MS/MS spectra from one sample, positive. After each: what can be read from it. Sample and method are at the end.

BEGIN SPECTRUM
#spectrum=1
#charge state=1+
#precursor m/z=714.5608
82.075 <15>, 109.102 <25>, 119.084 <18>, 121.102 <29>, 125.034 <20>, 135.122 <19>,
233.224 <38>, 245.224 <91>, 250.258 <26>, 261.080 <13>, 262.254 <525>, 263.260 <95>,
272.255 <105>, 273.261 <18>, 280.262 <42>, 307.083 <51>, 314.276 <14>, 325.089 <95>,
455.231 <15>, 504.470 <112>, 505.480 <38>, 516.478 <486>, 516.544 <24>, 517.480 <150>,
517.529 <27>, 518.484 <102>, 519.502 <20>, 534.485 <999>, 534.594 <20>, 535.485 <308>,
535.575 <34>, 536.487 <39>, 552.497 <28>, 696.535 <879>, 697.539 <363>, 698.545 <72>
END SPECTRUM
C40H76NO9+; most likely C40H75NO9 as [M+H]+. No structure assigned. Likely class: Sphingolipids. Retention 804 s.
Peak formulas, by exact mass: m/z 245.224 C18H29+; m/z 262.254 C18H32N+; m/z 272.255 C16H34NO2+; m/z 280.262 C18H34NO+; m/z 516.478 C34H62NO2+; m/z 534.485 C34H64NO3+; m/z 535.485 C38H63O+; m/z 696.535 C40H74NO8+ (H2O lost)

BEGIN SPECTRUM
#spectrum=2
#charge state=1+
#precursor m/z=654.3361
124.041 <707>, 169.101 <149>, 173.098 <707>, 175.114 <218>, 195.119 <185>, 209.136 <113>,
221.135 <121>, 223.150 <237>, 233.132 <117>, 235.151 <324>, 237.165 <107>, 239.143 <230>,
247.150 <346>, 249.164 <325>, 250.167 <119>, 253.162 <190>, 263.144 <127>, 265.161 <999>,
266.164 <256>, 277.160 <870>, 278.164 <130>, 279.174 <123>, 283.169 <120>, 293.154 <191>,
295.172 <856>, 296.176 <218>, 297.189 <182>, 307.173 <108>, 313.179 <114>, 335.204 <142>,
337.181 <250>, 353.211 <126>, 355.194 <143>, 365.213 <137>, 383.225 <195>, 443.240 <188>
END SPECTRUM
C36H48NO10+; most likely C36H47NO10 as [M+H]+. No structure assigned. Retention 313 s.
Peak formulas, by exact mass: m/z 169.101 C13H13+; m/z 209.136 C9H21O5+; m/z 223.150 C17H19+; m/z 233.132 C18H17+; m/z 235.151 C11H23O5+; m/z 237.165 C18H21+; m/z 239.143 C17H19O+; m/z 247.150 C19H19+; m/z 249.164 C19H21+; m/z 253.162 C11H25O6+; m/z 263.144 C19H19O+; m/z 277.160 C20H21O+; m/z 279.174 C20H23O+; m/z 283.169 C19H23O2+; m/z 293.154 C20H21O2+; m/z 297.189 C13H29O7+; m/z 307.173 C14H27O7+; m/z 313.179 C20H25O3+; m/z 353.211 C23H29O3+

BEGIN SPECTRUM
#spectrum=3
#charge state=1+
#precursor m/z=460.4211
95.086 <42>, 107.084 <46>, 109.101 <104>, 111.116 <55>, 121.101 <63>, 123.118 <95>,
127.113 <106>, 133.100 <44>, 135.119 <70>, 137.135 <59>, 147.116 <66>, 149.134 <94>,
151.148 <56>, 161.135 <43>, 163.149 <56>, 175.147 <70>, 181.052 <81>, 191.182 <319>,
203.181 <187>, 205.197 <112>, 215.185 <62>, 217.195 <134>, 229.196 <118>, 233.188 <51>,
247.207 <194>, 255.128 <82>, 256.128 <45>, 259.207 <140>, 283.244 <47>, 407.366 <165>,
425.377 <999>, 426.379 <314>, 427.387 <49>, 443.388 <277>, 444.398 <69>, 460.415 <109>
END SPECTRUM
C30H54NO2+; most likely C30H50O2 as [M+NH4]+. No structure assigned. Retention 730 s.
Peak formulas, by exact mass: m/z 95.086 C7H11+; m/z 107.084 C8H11+; m/z 109.101 C8H13+; m/z 111.116 C8H15+; m/z 121.101 C9H13+; m/z 123.118 C9H15+; m/z 127.113 C8H15O+; m/z 133.100 C10H13+; m/z 147.116 C11H15+; m/z 149.134 C11H17+; m/z 151.148 C11H19+; m/z 163.149 C12H19+; m/z 175.147 C13H19+; m/z 203.181 C15H23+; m/z 217.195 C16H25+; m/z 229.196 C17H25+; m/z 233.188 C16H25O+; m/z 247.207 C17H27O+; m/z 259.207 C18H27O+; m/z 407.366 C30H47+ (2 H2O + NH3 lost); m/z 425.377 C30H49O+ (H2O + NH3 lost); m/z 443.388 C30H51O2+ (NH3 lost); m/z 460.415 C30H54NO2+ (precursor)

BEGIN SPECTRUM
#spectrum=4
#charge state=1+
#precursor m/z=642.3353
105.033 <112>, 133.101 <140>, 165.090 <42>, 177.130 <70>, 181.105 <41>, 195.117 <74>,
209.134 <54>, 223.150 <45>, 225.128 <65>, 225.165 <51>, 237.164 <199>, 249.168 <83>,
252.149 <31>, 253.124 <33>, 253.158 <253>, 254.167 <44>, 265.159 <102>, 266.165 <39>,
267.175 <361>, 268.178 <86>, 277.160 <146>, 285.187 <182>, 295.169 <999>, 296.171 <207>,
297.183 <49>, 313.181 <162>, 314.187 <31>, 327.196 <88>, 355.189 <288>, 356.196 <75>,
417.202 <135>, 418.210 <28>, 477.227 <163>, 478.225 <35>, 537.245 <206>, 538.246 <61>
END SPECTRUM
C35H48NO10+; most likely C35H44O10 as [M+NH4]+. No structure assigned. Retention 366 s.
Peak formulas, by exact mass: m/z 105.033 C7H5O+; m/z 133.101 C10H13+; m/z 165.090 C10H13O2+; m/z 181.105 C7H17O5+; m/z 195.117 C15H15+; m/z 209.134 C16H17+; m/z 223.150 C17H19+; m/z 225.128 C16H17O+; m/z 225.165 C17H21+; m/z 237.164 C18H21+; m/z 249.168 C12H25O5+; m/z 253.158 C18H21O+; m/z 265.159 C19H21O+; m/z 267.175 C19H23O+; m/z 277.160 C20H21O+; m/z 285.187 C19H25O2+; m/z 295.169 C20H23O2+; m/z 297.183 C20H25O2+; m/z 313.181 C20H25O3+; m/z 327.196 C21H27O3+; m/z 355.189 C22H27O4+; m/z 417.202 C27H29O4+; m/z 477.227 C29H33O6+; m/z 537.245 C31H37O8+

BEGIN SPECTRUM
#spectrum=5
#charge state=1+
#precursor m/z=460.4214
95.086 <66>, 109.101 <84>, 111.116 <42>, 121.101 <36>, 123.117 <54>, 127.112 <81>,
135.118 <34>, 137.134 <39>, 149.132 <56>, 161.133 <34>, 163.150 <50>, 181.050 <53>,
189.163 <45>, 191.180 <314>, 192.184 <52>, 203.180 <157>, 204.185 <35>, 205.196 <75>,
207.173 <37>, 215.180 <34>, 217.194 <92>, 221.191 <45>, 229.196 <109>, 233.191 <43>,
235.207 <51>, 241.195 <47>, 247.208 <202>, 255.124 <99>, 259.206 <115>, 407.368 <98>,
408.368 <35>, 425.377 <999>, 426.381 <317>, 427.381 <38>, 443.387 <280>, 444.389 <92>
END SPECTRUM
C30H54NO2+; most likely C30H50O2 as [M+NH4]+. No structure assigned. Retention 725 s.
Peak formulas, by exact mass: m/z 95.086 C7H11+; m/z 109.101 C8H13+; m/z 111.116 C8H15+; m/z 123.117 C9H15+; m/z 127.112 C8H15O+; m/z 149.132 C11H17+; m/z 189.163 C14H21+; m/z 191.180 C14H23+; m/z 203.180 C15H23+; m/z 205.196 C15H25+; m/z 217.194 C16H25+; m/z 221.191 C15H25O+; m/z 229.196 C17H25+; m/z 233.191 C16H25O+; m/z 235.207 C16H27O+; m/z 241.195 C18H25+; m/z 247.208 C17H27O+; m/z 259.206 C18H27O+; m/z 407.368 C30H47+ (2 H2O + NH3 lost); m/z 425.377 C30H49O+ (H2O + NH3 lost); m/z 443.387 C30H51O2+ (NH3 lost)

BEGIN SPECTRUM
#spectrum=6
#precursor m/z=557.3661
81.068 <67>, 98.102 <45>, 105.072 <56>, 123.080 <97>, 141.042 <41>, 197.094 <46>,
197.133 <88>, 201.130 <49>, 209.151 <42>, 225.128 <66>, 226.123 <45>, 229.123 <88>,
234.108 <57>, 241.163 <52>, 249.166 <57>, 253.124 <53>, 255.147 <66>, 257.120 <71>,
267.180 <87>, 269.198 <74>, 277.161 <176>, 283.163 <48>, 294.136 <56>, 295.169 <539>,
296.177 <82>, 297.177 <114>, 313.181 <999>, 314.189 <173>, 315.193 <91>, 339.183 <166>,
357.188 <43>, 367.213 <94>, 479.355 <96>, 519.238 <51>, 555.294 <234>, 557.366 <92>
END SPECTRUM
No confident match or formula. Retention 402 s.

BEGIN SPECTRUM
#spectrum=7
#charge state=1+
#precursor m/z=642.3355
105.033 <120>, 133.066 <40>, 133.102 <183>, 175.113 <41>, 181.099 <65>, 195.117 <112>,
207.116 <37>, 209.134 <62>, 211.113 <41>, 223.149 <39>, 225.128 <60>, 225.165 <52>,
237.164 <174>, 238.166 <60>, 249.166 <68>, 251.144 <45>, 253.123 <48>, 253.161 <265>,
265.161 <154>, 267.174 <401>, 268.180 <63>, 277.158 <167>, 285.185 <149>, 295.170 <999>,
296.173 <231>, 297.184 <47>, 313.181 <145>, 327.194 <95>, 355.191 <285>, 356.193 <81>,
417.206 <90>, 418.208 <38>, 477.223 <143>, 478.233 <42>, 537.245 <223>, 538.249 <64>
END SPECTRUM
C35H48NO10+; most likely C35H44O10 as [M+NH4]+. No structure assigned. Retention 364 s.
Peak formulas, by exact mass: m/z 105.033 C7H5O+; m/z 133.066 C9H9O+; m/z 133.102 C10H13+; m/z 175.113 C12H15O+; m/z 195.117 C15H15+; m/z 209.134 C16H17+; m/z 211.113 C15H15O+; m/z 225.128 C16H17O+; m/z 225.165 C17H21+; m/z 237.164 C18H21+; m/z 249.166 C19H21+; m/z 251.144 C18H19O+; m/z 253.123 C17H17O2+; m/z 267.174 C19H23O+; m/z 277.158 C20H21O+; m/z 285.185 C19H25O2+; m/z 295.170 C20H23O2+; m/z 297.184 C20H25O2+; m/z 327.194 C21H27O3+; m/z 355.191 C22H27O4+; m/z 477.223 C29H33O6+; m/z 478.233 C32H32NO3+; m/z 537.245 C31H37O8+

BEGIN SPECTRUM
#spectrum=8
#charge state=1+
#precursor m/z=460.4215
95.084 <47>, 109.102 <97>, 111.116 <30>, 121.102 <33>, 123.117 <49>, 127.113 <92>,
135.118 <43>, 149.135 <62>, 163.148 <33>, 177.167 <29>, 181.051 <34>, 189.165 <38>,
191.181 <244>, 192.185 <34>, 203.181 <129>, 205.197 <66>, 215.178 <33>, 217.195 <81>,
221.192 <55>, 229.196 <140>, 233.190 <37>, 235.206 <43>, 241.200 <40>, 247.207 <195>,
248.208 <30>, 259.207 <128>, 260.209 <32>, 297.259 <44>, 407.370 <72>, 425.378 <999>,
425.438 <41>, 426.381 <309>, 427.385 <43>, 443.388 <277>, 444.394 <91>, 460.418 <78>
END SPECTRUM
C30H54NO2+; most likely C30H50O2 as [M+NH4]+. No structure assigned. Retention 728 s.
Peak formulas, by exact mass: m/z 95.084 C7H11+; m/z 109.102 C8H13+; m/z 123.117 C9H15+; m/z 127.113 C8H15O+; m/z 135.118 C10H15+; m/z 191.181 C14H23+; m/z 203.181 C15H23+; m/z 205.197 C15H25+; m/z 217.195 C16H25+; m/z 229.196 C17H25+; m/z 235.206 C16H27O+; m/z 247.207 C17H27O+; m/z 259.207 C18H27O+; m/z 407.370 C30H47+ (2 H2O + NH3 lost); m/z 425.378 C30H49O+ (H2O + NH3 lost); m/z 443.388 C30H51O2+ (NH3 lost); m/z 460.418 C30H54NO2+ (precursor)

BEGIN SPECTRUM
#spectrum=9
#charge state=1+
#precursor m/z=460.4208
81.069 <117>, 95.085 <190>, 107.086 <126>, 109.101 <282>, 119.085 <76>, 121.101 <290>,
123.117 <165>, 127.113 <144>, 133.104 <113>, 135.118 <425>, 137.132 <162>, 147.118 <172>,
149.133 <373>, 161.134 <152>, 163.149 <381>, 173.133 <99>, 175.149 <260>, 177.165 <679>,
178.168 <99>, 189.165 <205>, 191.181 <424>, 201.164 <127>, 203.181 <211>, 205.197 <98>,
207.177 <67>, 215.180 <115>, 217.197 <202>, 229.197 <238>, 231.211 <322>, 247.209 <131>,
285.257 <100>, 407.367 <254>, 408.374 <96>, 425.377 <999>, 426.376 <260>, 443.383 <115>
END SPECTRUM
Composition C30H54NO2+; not identified further. Retention 765 s.
Peak formulas, by exact mass: m/z 81.069 C6H9+; m/z 95.085 C7H11+; m/z 107.086 C8H11+; m/z 109.101 C8H13+; m/z 119.085 C9H11+; m/z 121.101 C9H13+; m/z 123.117 C9H15+; m/z 127.113 C8H15O+; m/z 135.118 C10H15+; m/z 137.132 C10H17+; m/z 147.118 C11H15+; m/z 149.133 C11H17+; m/z 163.149 C12H19+; m/z 173.133 C13H17+; m/z 175.149 C13H19+; m/z 177.165 C13H21+; m/z 189.165 C14H21+; m/z 191.181 C14H23+; m/z 201.164 C15H21+; m/z 203.181 C15H23+; m/z 205.197 C15H25+; m/z 215.180 C16H23+; m/z 217.197 C16H25+; m/z 229.197 C17H25+; m/z 231.211 C17H27+; m/z 285.257 C21H33+; m/z 407.367 C30H47+ (2 H2O + NH3 lost); m/z 425.377 C30H49O+ (H2O + NH3 lost); m/z 426.376 C29H48NO+ (CH6O lost); m/z 443.383 C30H51O2+ (NH3 lost)

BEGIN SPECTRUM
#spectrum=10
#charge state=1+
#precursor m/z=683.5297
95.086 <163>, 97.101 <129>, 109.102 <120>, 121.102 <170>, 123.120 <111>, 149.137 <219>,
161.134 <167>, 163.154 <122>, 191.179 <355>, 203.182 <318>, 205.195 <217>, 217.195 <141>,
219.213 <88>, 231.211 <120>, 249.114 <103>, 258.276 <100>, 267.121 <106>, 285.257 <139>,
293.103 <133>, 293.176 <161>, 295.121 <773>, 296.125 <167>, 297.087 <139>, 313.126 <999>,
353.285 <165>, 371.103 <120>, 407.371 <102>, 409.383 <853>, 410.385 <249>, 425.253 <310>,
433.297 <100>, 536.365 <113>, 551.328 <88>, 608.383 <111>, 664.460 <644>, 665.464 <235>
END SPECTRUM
Formula C36H65F3N8O ([M+H]+), rings plus double bonds: 7. No structure assigned. Retention 1008 s.
Peak formulas, by exact mass: m/z 95.086 C7H11+; m/z 97.101 C7H13+; m/z 109.102 C8H13+; m/z 163.154 C6H19N4O+; m/z 203.182 C12H24FO+; m/z 219.213 C13H28FO+; m/z 258.276 C16H36NO+; m/z 267.121 C15H15N4O+

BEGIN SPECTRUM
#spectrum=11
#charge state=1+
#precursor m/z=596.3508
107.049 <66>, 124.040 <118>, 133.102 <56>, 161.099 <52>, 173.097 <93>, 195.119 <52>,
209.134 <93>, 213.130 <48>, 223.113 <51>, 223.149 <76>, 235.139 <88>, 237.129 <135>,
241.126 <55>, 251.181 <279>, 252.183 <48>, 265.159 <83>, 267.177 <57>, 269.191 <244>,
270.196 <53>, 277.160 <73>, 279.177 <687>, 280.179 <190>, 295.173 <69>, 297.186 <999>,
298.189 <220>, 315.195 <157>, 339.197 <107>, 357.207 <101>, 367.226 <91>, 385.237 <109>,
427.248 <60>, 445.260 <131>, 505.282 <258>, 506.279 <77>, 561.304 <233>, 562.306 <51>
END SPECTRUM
C31H50NO10+; most likely C31H46O10 as [M+NH4]+. No structure assigned. Retention 255 s.
Peak formulas, by exact mass: m/z 107.049 C7H7O+; m/z 133.102 C10H13+; m/z 173.097 C12H13O+; m/z 209.134 C16H17+; m/z 223.113 C16H15O+; m/z 223.149 C17H19+; m/z 237.129 C17H17O+; m/z 241.126 C9H21O7+; m/z 251.181 C19H23+; m/z 265.159 C19H21O+; m/z 267.177 C12H27O6+; m/z 269.191 C19H25O+; m/z 277.160 C20H21O+; m/z 295.173 C13H27O7+; m/z 297.186 C20H25O2+; m/z 315.195 C20H27O3+; m/z 339.197 C15H31O8+; m/z 385.237 C24H33O4+; m/z 427.248 C19H39O10+; m/z 505.282 C28H41O8+ (C3H9NO2 lost); m/z 506.279 C27H40NO8+ (C4H10O2 lost); m/z 561.304 C31H45O9+ (H2O + NH3 lost)

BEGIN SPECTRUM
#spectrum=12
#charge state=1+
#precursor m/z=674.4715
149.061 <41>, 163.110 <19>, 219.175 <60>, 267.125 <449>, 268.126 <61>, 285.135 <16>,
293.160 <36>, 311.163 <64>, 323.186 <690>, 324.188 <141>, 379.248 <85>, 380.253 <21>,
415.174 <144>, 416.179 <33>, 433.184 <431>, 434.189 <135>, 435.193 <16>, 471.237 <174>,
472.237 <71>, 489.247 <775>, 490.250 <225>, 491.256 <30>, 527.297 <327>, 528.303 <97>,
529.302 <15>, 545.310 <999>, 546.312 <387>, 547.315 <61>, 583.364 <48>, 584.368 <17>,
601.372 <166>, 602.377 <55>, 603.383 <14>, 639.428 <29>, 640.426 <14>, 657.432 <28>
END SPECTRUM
Composition C39H64NO8+; not identified further. Likely class: Benzene and substituted derivatives. Retention 551 s.
Peak formulas, by exact mass: m/z 149.061 C9H9O2+; m/z 219.175 C15H23O+; m/z 311.163 C20H23O3+; m/z 323.186 C18H27O5+; m/z 379.248 C22H35O5+; m/z 433.184 C23H29O8+; m/z 489.247 C27H37O8+; m/z 545.310 C31H45O8+; m/z 601.372 C35H53O8+ (C4H11N lost)

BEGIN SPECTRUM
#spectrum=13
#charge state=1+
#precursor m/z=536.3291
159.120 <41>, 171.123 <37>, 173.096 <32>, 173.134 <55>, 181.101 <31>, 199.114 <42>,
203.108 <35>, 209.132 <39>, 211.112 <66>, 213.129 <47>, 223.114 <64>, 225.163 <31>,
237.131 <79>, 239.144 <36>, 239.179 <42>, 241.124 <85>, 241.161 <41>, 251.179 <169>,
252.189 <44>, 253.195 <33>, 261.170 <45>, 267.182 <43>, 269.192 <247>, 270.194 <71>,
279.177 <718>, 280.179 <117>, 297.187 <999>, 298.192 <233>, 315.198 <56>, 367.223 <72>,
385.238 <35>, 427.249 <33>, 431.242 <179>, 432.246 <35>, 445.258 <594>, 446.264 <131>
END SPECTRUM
C29H46NO8+; most likely C29H42O8 as [M+NH4]+. No structure assigned. Likely class: Prenol lipids. Retention 225 s.
Peak formulas, by exact mass: m/z 211.112 C15H15O+; m/z 213.129 C15H17O+; m/z 223.114 C16H15O+; m/z 237.131 C10H21O6+; m/z 239.179 C18H23+; m/z 241.124 C16H17O2+; m/z 241.161 C17H21O+; m/z 251.179 C19H23+; m/z 261.170 C13H25O5+; m/z 269.192 C19H25O+; m/z 315.198 C20H27O3+; m/z 431.242 C25H35O6+; m/z 445.258 C26H37O6+ (C3H9NO2 lost)

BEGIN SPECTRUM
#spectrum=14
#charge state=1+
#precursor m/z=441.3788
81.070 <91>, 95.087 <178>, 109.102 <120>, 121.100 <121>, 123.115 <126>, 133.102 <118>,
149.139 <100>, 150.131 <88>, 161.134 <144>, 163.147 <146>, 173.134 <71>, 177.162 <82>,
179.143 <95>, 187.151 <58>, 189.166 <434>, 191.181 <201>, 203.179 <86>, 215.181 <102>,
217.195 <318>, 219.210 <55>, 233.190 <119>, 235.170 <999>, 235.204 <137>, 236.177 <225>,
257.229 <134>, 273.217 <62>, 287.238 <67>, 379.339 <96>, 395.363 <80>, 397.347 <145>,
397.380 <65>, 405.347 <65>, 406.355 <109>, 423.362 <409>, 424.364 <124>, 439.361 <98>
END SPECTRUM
C30H49O2+; most likely C30H48O2 as [M+H]+. No structure assigned. Likely class: Prenol lipids. Retention 695 s.
Peak formulas, by exact mass: m/z 81.070 C6H9+; m/z 95.087 C7H11+; m/z 109.102 C8H13+; m/z 121.100 C9H13+; m/z 123.115 C9H15+; m/z 133.102 C10H13+; m/z 163.147 C12H19+; m/z 173.134 C13H17+; m/z 177.162 C13H21+; m/z 179.143 C12H19O+; m/z 189.166 C14H21+; m/z 203.179 C15H23+; m/z 215.181 C16H23+; m/z 217.195 C16H25+; m/z 219.210 C16H27+; m/z 233.190 C16H25O+; m/z 235.170 C15H23O2+; m/z 235.204 C16H27O+; m/z 287.238 C20H31O+; m/z 379.339 C28H43+ (C2H6O2 lost); m/z 395.363 C29H47+ (CH2O2 lost); m/z 397.347 C28H45O+ (C2H4O lost); m/z 397.380 C29H49+ (CO2 lost); m/z 405.347 C30H45+ (2 H2O lost); m/z 423.362 C30H47O+ (H2O lost)

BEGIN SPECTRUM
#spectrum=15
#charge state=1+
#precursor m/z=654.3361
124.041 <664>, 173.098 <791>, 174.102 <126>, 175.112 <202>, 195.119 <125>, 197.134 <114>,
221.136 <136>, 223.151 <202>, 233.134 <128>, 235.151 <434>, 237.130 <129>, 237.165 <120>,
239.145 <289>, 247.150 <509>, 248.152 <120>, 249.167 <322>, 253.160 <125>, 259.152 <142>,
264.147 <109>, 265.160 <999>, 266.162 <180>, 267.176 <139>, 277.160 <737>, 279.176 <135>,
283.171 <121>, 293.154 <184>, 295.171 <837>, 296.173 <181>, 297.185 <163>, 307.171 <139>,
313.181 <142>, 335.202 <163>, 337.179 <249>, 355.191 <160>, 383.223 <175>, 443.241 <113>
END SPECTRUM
C36H48NO10+; most likely C36H47NO10 as [M+H]+. No structure assigned. Retention 312 s.
Peak formulas, by exact mass: m/z 124.041 C6H6NO2+; m/z 175.112 C12H15O+; m/z 197.134 C15H17+; m/z 223.151 C10H23O5+; m/z 233.134 C18H17+; m/z 235.151 C11H23O5+; m/z 237.130 C17H17O+; m/z 237.165 C18H21+; m/z 239.145 C17H19O+; m/z 247.150 C19H19+; m/z 249.167 C12H25O5+; m/z 253.160 C18H21O+; m/z 259.152 C13H23O5+; m/z 265.160 C19H21O+; m/z 267.176 C19H23O+; m/z 277.160 C20H21O+; m/z 279.176 C20H23O+; m/z 283.171 C19H23O2+; m/z 293.154 C20H21O2+; m/z 295.171 C20H23O2+; m/z 297.185 C20H25O2+; m/z 313.181 C20H25O3+; m/z 337.179 C22H25O3+

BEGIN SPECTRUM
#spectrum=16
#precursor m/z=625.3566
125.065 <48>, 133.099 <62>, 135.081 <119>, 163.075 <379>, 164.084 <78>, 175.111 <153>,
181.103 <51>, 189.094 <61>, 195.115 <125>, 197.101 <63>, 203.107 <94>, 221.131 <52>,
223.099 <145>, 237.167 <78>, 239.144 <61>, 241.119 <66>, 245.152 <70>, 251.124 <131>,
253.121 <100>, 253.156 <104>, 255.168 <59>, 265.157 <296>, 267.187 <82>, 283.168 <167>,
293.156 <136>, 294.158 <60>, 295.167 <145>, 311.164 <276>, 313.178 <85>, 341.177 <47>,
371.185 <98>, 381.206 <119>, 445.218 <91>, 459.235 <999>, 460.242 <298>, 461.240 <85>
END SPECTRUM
Not annotated. Retention 356 s.

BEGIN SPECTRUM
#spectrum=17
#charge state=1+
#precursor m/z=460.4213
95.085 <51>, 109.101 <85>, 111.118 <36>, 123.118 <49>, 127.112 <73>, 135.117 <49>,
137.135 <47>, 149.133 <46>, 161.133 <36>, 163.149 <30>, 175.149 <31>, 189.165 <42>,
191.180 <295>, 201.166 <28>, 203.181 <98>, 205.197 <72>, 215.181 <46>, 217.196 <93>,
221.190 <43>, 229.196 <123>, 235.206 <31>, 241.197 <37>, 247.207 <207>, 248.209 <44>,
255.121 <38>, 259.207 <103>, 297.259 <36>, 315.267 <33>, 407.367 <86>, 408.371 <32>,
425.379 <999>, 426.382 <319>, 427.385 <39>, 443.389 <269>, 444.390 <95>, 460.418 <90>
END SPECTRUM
C30H54NO2+; most likely C30H50O2 as [M+NH4]+. No structure assigned. Retention 728 s.
Peak formulas, by exact mass: m/z 95.085 C7H11+; m/z 109.101 C8H13+; m/z 123.118 C9H15+; m/z 127.112 C8H15O+; m/z 135.117 C10H15+; m/z 149.133 C11H17+; m/z 189.165 C14H21+; m/z 191.180 C14H23+; m/z 203.181 C15H23+; m/z 205.197 C15H25+; m/z 215.181 C16H23+; m/z 217.196 C16H25+; m/z 221.190 C15H25O+; m/z 229.196 C17H25+; m/z 247.207 C17H27O+; m/z 259.207 C18H27O+; m/z 407.367 C30H47+ (2 H2O + NH3 lost); m/z 425.379 C30H49O+ (H2O + NH3 lost); m/z 443.389 C30H51O2+ (NH3 lost); m/z 460.418 C30H54NO2+ (precursor)

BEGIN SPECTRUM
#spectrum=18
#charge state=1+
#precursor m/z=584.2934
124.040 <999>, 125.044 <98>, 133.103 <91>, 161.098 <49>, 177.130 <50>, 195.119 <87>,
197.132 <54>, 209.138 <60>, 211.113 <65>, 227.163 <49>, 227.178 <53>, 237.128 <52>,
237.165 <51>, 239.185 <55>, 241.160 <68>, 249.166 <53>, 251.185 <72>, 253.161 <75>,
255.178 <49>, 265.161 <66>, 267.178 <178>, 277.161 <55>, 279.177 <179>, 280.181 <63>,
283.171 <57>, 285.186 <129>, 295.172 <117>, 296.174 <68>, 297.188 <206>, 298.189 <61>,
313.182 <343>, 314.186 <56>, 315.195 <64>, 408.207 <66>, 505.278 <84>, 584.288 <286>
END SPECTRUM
Composition C32H42NO9+; not identified further. Retention 181 s.
Structure candidates for C32H41NO9 [M+H]+, most likely first: CC(=O)OC(CC1=CC(=O)OC1)C1(C)C2CCC=C(C)C2(C)C(OC(=O)c2cccnc2)C(OC(=O)C(C)C)C1(C)O, p=16%; none of these, p=84%
Peak formulas, by exact mass: m/z 124.040 C6H6NO2+; m/z 197.132 C15H17+; m/z 209.138 C9H21O5+; m/z 211.113 C15H15O+; m/z 227.163 C13H23O3+; m/z 227.178 C17H23+; m/z 237.128 C17H17O+; m/z 237.165 C18H21+; m/z 241.160 C17H21O+; m/z 249.166 C19H21+; m/z 251.185 C12H27O5+; m/z 253.161 C18H21O+; m/z 265.161 C19H21O+; m/z 267.178 C12H27O6+; m/z 285.186 C19H25O2+; m/z 315.195 C20H27O3+; m/z 584.288 C32H42NO9+ (precursor)

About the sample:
Sample origin: Euphorbia myrsinites
Mass spectrometer: Maxis II q-TOF
Study design: Untargeted LC-MS/MS profiling of various Euphorbia species and plant parts (stems, trunks, pools) with QC and solvent blank runs. The design compares species, with no intervention.
Preparation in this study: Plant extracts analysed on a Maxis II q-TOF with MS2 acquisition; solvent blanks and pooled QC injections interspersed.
Sample metadata: material: stem
Dataset: Various plant parts
Accession: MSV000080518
